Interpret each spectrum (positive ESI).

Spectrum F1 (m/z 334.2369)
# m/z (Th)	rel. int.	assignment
107.0856	8	C8H11+
109.1014	12	C8H13+
131.0853	10	C10H11+
145.1011	16	C11H13+
147.1167	17	C11H15+
171.1168	8	C13H15+
189.1273	90	C13H17O+
238.1716	13	C18H22+•
253.1947	65	C19H25+ (loss of CH7NO3)
254.1994	8
271.2053	100	C19H27O+ (loss of CH5NO2)
272.2086	11
299.2003	51	C20H27O2+ (loss of H2O + NH3)
334.2405	25	C20H32NO3+ precursor
Annotation: C20H32NO3+; most likely C20H28O3 as [M+NH4]+. No structure assigned. (p = 0.99). Elutes at 316 s.
Candidates for C20H28O3 [M+NH4]+, with the chance of each: CC(C)(O)c1ccc2c(c1)CCC1C(C)(C(=O)O)CCCC21C (18%) | Majusanic acid E, CC(CO)c1ccc2c(c1)CCC1C(C)(C(=O)O)CCCC21C (6%) | something else (76%)

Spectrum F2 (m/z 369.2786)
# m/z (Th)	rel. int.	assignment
81.0705	23	C6H9+
95.0859	15	C7H11+
105.0702	15	C8H9+
115.0756	20	C6H11O2+
121.1014	15
145.1012	15	C11H13+
147.1167	25	C11H15+
159.1168	36	C12H15+
161.1323	27	C12H17+
173.1325	20	C13H17+
199.1481	18	C15H19+
213.1637	17	C16H21+
337.2533	15	C24H33O+ (loss of CH4O)
369.2798	100	C25H37O2+ precursor
Annotation: The ion is C25H37O2+. (p = 1.00). Elutes at 316 s.

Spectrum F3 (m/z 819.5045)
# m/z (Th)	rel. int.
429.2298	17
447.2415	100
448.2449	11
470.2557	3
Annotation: Not annotated. Elutes at 317 s.

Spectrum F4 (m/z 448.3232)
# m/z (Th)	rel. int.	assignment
75.0269	100	C3H7S+
81.0705	11	C6H9+
92.0533	32	C3H10NS+
95.0858	9	C7H11+
133.1012	9	C10H13+
135.1169	8	C10H15+
147.1168	8	C11H15+
161.1324	16	C12H17+
174.0945	12	C8H16NOS+
175.1480	11	C13H19+
321.2568	13
339.2683	15	C24H35O+
430.3133	49	C27H44NOS+ (loss of H2O)
448.3237	18	C27H46NO2S+ precursor
Annotation: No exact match. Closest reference: Met-HDCA, CSCCC(NC(=O)CCC(C)C1CCC2C3CC(O)C4CC(O)CCC4(C)C3CCC12C)C(=O)O ([M+H-H2O]+ 506.3299), shifted by -58.0055 (-C2H2O2). Ion formula C27H46NO2S+. The formula is firmer than the structure. Elutes at 317 s.

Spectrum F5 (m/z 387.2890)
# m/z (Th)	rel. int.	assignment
81.0705	38	C6H9+
95.0860	32	C7H11+
105.0700	29	C8H9+
121.1013	40
145.1012	63	C11H13+
147.1169	46	C11H15+
149.0961	77	C10H13O+
159.1168	56	C12H15+
161.1324	44	C12H17+
163.1117	63	C11H15O+
173.1325	35	C13H17+
191.1064	56	C12H15O2+
369.2791	100	C25H37O2+ (loss of H2O)
387.2946	34	C25H39O3+ precursor
Annotation: The ion is C25H39O3+. (p = 1.00). Elutes at 318 s.

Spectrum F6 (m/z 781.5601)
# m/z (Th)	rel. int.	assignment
97.0652	7	C6H9O+
107.0858	5	C8H11+
109.0651	6	C7H9O+
133.1011	5	C10H13+
145.1010	5	C11H13+
147.1166	4	C11H15+
151.1117	4	C10H15O+
159.1168	11	C12H15+
213.1639	5	C16H21+
319.2419	10	C24H31+
337.2523	49	C24H33O+
355.2628	100	C24H35O2+
356.2664	9
373.2734	26	C24H37O3+
Annotation: The ion is C48H77O8+. (p = 1.00). Elutes at 318 s.
Candidates for C24H38O4 [2M+H]+, with the chance of each: Apocholic acid, CC(CCC(=O)O)C1CCC2=C3CCC4CC(O)CCC4(C)C3CC(O)C21C (30%) | 7alpha,12alpha-Dihydroxy-5beta-chol-3-en-24-oic Acid, CC(CCC(=O)O)C1CCC2C3C(O)CC4C=CCCC4(C)C3CC(O)C12C (4%) | something else (66%)

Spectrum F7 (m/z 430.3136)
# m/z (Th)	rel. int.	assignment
75.0269	100	C3H7S+
81.0704	16	C6H9+
92.0533	35	C3H10NS+
95.0859	12	C7H11+
107.0861	10	C8H11+
135.1169	12	C10H15+
147.1169	13	C11H15+
161.1327	14	C12H17+
174.0945	11	C8H16NOS+
175.1481	10	C13H19+
201.1637	16	C15H21+
215.1796	12	C16H23+
339.2682	14	C24H35O+ (loss of C3H9NS)
430.3128	40	C27H44NOS+ precursor
Annotation: Tentative composition C27H44NOS+. (p = 0.81). Elutes at 319 s.

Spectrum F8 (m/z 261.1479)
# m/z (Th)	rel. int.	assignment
95.0859	13	C7H11+
119.0857	27	C9H11+
133.1010	15	C10H13+
135.0806	11	C9H11O+
147.0803	18	C10H11O+
147.1166	13	C11H15+
159.1168	14	C12H15+
161.1324	13	C12H17+
173.1326	14	C13H17+ (loss of C3H4O3)
183.1169	12	C14H15+ (loss of C2H6O3)
201.1272	46	C14H17O+ (loss of C2H4O2)
215.1430	23	C15H19O+ (loss of CH2O2)
243.1379	28	C16H19O2+ (loss of H2O)
261.1485	100	C16H21O3+ precursor
Annotation: The ion is C16H21O3+. (p = 1.00). Elutes at 320 s.

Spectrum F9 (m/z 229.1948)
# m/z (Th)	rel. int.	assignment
81.0704	8	C6H9+
95.0861	11	C7H11+
105.0703	8	C8H9+
107.0858	7	C8H11+
119.0857	9	C9H11+
121.1011	8
133.1012	10	C10H13+ (loss of C7H12)
135.1168	10	C10H15+ (loss of C7H10)
145.1014	8	C11H13+ (loss of C6H12)
147.1166	12	C11H15+ (loss of C6H10)
159.1170	10	C12H15+ (loss of C5H10)
173.1327	12	C13H17+ (loss of C4H8)
187.1476	7	C14H19+ (loss of C3H6)
229.1949	100	C17H25+ precursor
Annotation: The ion is C17H25+. (p = 0.99). Elutes at 320 s.

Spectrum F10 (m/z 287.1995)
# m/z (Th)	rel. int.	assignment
81.0704	13	C6H9+
95.0860	16	C7H11+
105.0702	13	C8H9+
107.0856	17	C8H11+
119.0855	14	C9H11+
131.0857	14	C10H11+
133.1014	17	C10H13+
147.1167	26	C11H15+
159.1164	17	C12H15+
171.1169	13	C13H15+
213.1632	29	C16H21+ (loss of C3H6O2)
241.1949	27	C18H25+ (loss of CH2O2)
269.1895	13	C19H25O+ (loss of H2O)
287.2004	100	C19H27O2+ precursor
Annotation: The ion is C19H27O2+. (p = 1.00). Elutes at 321 s.

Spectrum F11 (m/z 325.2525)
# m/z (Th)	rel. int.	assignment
95.0860	11	C7H11+
105.0703	7	C8H9+
107.0858	12	C8H11+
109.1014	10	C8H13+
119.0857	8	C9H11+
121.1012	8
133.1012	7	C10H13+
145.1011	9	C11H13+
147.1168	10	C11H15+
159.1167	9	C12H15+
161.1326	6	C12H17+
215.1793	64	C16H23+
307.2416	18	C23H31+ (loss of H2O)
325.2523	100	C23H33O+ precursor
Annotation: The ion is C23H33O+. (p = 0.99). Elutes at 322 s.

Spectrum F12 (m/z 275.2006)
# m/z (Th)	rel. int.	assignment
81.0704	26	C6H9+
95.0859	54	C7H11+
105.0704	18	C8H9+
107.0860	16	C8H11+
119.0855	16	C9H11+
121.1013	20
133.1011	26	C10H13+
135.1167	29	C10H15+
147.1167	31	C11H15+
159.1166	16	C12H15+
161.1325	15	C12H17+
229.1947	49	C17H25+ (loss of CH2O2)
257.1897	16	C18H25O+ (loss of H2O)
275.2001	100	C18H27O2+ precursor
Annotation: Precursor ion composition C18H27O2+; no structure assigned. Elutes at 322 s.

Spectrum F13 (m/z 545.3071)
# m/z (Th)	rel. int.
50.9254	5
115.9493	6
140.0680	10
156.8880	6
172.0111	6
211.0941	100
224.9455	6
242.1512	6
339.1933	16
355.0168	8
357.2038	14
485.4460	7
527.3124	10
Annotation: Unassigned. Elutes at 323 s.

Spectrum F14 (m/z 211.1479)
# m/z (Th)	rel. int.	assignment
81.0705	9	C6H9+
83.0862	6	C6H11+
95.0860	9	C7H11+
119.0857	6	C9H11+ (loss of C7H8)
131.0858	6	C10H11+ (loss of C6H8)
141.0699	24	C11H9+ (loss of C5H10)
155.0855	100	C12H11+ (loss of C4H8)
156.0887	6
169.1014	36	C13H13+ (loss of C3H6)
175.1478	5
177.0852	8
183.1167	11	C14H15+ (loss of C2H4)
196.1248	8
211.1481	83	C16H19+ precursor
Annotation: The ion is C16H19+. (p = 0.99). Elutes at 323 s.

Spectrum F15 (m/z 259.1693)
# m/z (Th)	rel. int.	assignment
81.0704	9	C6H9+
107.0858	9	C8H11+
131.0858	8	C10H11+
157.1010	14	C12H13+
159.1164	18	C12H15+
171.1165	16	C13H15+ (loss of C4H8O2)
185.1323	10	C14H17+ (loss of C3H6O2)
199.1480	10	C15H19+ (loss of C2H4O2)
213.1635	100	C16H21+ (loss of CH2O2)
214.1674	8
224.1246	25
225.1322	8
241.1591	10	C17H21O+ (loss of H2O)
259.1689	45	C17H23O2+ precursor
Annotation: The ion is C17H23O2+. (p = 1.00). Elutes at 325 s.
Candidates for C17H22O2 [M+H]+, with the chance of each: C=C1CCC2C(OC(=O)C23CC3C)C2C(=C)CCC12 (10%) | something else (90%)

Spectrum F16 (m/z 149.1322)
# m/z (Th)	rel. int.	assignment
67.0549	9	C5H7+ (loss of C6H10)
69.0706	8	C5H9+ (loss of C6H8)
79.0549	16	C6H7+ (loss of C5H10)
81.0705	35	C6H9+ (loss of C5H8)
91.0549	7	C7H7+ (loss of C4H10)
93.0704	61	C7H9+ (loss of C4H8)
94.0734	4
95.0858	4	C7H11+ (loss of C4H6)
105.0701	11	C8H9+ (loss of C3H8)
107.0859	40	C8H11+ (loss of C3H6)
121.0284	6
121.0650	6
121.1013	34
149.1325	100	C11H17+ precursor
Annotation: The ion is C11H17+. Possibly formed in the source. (p = 1.00). Elutes at 326 s.

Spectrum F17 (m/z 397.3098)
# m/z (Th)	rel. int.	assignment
81.0704	24	C6H9+
93.0704	18	C7H9+
95.0860	29	C7H11+
97.1017	16	C7H13+
105.0701	18	C8H9+
109.1016	24	C8H13+
119.0860	16	C9H11+
121.1015	17
147.1169	15	C11H15+
159.1172	26	C12H15+
161.1328	18	C12H17+
255.2106	16	C19H27+
379.3013	15	C27H39O+ (loss of H2O)
397.3096	100	C27H41O2+ precursor
Annotation: The ion is C27H41O2+. Likely class: Steroids and steroid derivatives. (p = 1.00). Elutes at 327 s.

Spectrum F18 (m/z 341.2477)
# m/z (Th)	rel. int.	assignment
81.0705	10	C6H9+
95.0860	21	C7H11+
107.0856	12	C8H11+
109.1011	9	C8H13+
121.1012	11
131.0861	14	C10H11+
145.1010	11	C11H13+
147.1166	11	C11H15+
213.1642	12	C16H21+
271.2073	14
281.2258	10	C21H29+ (loss of C2H4O2)
301.1811	17
323.2375	36	C23H31O+ (loss of H2O)
341.2469	100	C23H33O2+ precursor
Annotation: The ion is C23H33O2+. (p = 0.97). Elutes at 327 s.

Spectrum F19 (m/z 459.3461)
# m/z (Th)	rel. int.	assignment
81.0704	29	C6H9+
93.0702	16	C7H9+
95.0859	37	C7H11+
107.0860	30	C8H11+
109.1015	37	C8H13+
121.1014	24
135.1169	19	C10H15+
147.1173	25	C11H15+
149.0961	100	C10H13O+
165.0909	43	C10H13O2+
423.3240	18
424.3045	20
441.3387	17
459.3498	35	C29H47O4+ precursor
Annotation: The ion is C29H47O4+. (p = 0.99). Elutes at 329 s.

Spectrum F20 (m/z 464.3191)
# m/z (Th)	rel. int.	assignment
75.0269	100	C3H7S+
81.0704	4	C6H9+
92.0533	27	C3H10NS+
95.0860	4	C7H11+
107.0859	5	C8H11+
145.1011	5	C11H13+
147.1169	4	C11H15+
159.1171	6	C12H15+
213.1631	4
337.2523	11	C24H33O+
355.2616	9
398.3057	6
446.3083	24	C27H44NO2S+ (loss of H2O)
464.3194	9	C27H46NO3S+ precursor
Annotation: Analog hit: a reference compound | CSCCNC1CCC2(C)C(C1)CC(O)C1C2CC(O)C2(C)C(C(C)CCC(=O)O)CCC12 | [M+H]+ | delta -18.0106 | -H2O. Ion formula C27H46NO3S+. Likely change: water lost: an anhydro form, or an in-source dehydration ion of the same compound. Treat the relationship as a lead only. Elutes at 329 s.

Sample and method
Sample origin: Rattus norvegicus
MS platform: Q Exactive
Preparation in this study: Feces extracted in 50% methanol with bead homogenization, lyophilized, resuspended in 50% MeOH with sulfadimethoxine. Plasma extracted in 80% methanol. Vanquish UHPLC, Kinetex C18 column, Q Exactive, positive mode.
Treatment: prebiotic diet (GOS and polydextrose)
Material: feces
Time: time point 2
Latitude and longitude as deposited: 42.06 N, 87.67 W
Method: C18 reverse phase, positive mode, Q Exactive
Strain: Sprague Dawley
Extract: methanol-water methanol-water (1:1)
Study: ONR Primary - Stool and Plasma
Keywords: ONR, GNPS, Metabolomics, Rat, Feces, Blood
